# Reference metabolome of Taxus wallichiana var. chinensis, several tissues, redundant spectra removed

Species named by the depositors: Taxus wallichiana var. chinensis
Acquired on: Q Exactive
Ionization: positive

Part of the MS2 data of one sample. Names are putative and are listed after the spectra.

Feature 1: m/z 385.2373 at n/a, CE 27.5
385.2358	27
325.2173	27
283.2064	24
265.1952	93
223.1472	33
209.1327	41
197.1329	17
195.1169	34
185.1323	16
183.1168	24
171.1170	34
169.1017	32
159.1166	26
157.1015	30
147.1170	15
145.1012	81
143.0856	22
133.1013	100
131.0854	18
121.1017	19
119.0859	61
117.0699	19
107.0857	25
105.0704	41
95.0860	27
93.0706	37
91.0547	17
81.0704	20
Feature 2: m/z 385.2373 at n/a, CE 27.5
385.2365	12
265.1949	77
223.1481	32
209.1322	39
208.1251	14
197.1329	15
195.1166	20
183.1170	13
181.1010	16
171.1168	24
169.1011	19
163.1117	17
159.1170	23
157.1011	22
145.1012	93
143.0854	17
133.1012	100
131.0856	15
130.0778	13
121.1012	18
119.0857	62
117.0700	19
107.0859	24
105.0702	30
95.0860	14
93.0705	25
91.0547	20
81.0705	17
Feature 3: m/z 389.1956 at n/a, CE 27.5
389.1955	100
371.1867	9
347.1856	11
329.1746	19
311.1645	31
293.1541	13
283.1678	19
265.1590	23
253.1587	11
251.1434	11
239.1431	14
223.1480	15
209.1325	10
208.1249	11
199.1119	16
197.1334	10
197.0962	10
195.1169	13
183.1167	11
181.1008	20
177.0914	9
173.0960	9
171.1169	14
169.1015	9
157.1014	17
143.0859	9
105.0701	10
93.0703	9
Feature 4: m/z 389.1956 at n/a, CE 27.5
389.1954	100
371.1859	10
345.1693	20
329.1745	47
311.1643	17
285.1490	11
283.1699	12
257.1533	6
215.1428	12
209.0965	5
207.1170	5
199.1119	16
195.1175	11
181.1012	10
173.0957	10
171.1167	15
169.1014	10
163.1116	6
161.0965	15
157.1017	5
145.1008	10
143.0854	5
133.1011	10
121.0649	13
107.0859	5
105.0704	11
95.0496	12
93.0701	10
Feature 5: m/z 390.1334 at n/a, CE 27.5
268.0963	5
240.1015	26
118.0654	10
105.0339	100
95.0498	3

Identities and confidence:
1 (385.2373): Composition C24H33O4+; not identified further.
Peak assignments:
385.2358 C24H33O4+ (precursor)
325.2173 C22H29O2+
283.2064 C20H27O+
265.1952 C20H25+
209.1327 C16H17+
197.1329 C15H17+
195.1169 C15H15+
185.1323 C14H17+
183.1168 C14H15+
171.1170 C13H15+
169.1017 C13H13+
159.1166 C12H15+
157.1015 C12H13+
147.1170 C11H15+
145.1012 C11H13+
143.0856 C11H11+
133.1013 C10H13+
131.0854 C10H11+
121.1017 C9H13+
119.0859 C9H11+
117.0699 C9H9+
107.0857 C8H11+
105.0704 C8H9+
95.0860 C7H11+
93.0706 C7H9+
91.0547 C7H7+
81.0704 C6H9+
2 (385.2373): Composition C24H33O4+; not identified further.
Peak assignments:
385.2365 C24H33O4+ (precursor)
265.1949 C20H25+
223.1481 C17H19+
209.1322 C16H17+
208.1251 C16H16+•
197.1329 C15H17+
195.1166 C15H15+
183.1170 C14H15+
181.1010 C14H13+
171.1168 C13H15+
169.1011 C13H13+
163.1117 C11H15O+
159.1170 C12H15+
157.1011 C12H13+
145.1012 C11H13+
143.0854 C11H11+
133.1012 C10H13+
131.0856 C10H11+
130.0778 C10H10+•
121.1012 C9H13+
119.0857 C9H11+
117.0700 C9H9+
107.0859 C8H11+
105.0702 C8H9+
95.0860 C7H11+
93.0705 C7H9+
91.0547 C7H7+
81.0705 C6H9+
3 (389.1956): Composition C22H29O6+; not identified further. Likely class: Prenol lipids.
Peak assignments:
389.1955 C22H29O6+ (precursor)
371.1867 C22H27O5+
347.1856 C20H27O5+
329.1746 C20H25O4+
311.1645 C20H23O3+
293.1541 C20H21O2+
265.1590 C19H21O+
253.1587 C18H21O+
251.1434 C18H19O+
239.1431 C17H19O+
223.1480 C17H19+
209.1325 C16H17+
208.1249 C16H16+•
199.1119 C14H15O+
197.1334 C15H17+
197.0962 C14H13O+
195.1169 C15H15+
183.1167 C14H15+
181.1008 C14H13+
177.0914 C11H13O2+
173.0960 C12H13O+
171.1169 C13H15+
169.1015 C13H13+
157.1014 C12H13+
143.0859 C11H11+
105.0701 C8H9+
93.0703 C7H9+
4 (389.1956): Composition C22H29O6+; not identified further.
Peak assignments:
389.1954 C22H29O6+ (precursor)
371.1859 C22H27O5+
345.1693 C20H25O5+
329.1745 C20H25O4+
311.1643 C20H23O3+
285.1490 C18H21O3+
283.1699 C19H23O2+
257.1533 C17H21O2+
215.1428 C15H19O+
209.0965 C15H13O+
207.1170 C16H15+
199.1119 C14H15O+
195.1175 C15H15+
181.1012 C14H13+
173.0957 C12H13O+
171.1167 C13H15+
169.1014 C13H13+
163.1116 C11H15O+
161.0965 C11H13O+
157.1017 C12H13+
145.1008 C11H13+
143.0854 C11H11+
133.1011 C10H13+
121.0649 C8H9O+
107.0859 C8H11+
105.0704 C8H9+
95.0496 C6H7O+
93.0701 C7H9+
5 (390.1334): C23H20NO5+; most likely C23H19NO5 as [M+H]+. No structure assigned.
Peak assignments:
268.0963 C16H14NO3+
240.1015 C15H14NO2+
118.0654 C8H8N+
105.0339 C7H5O+
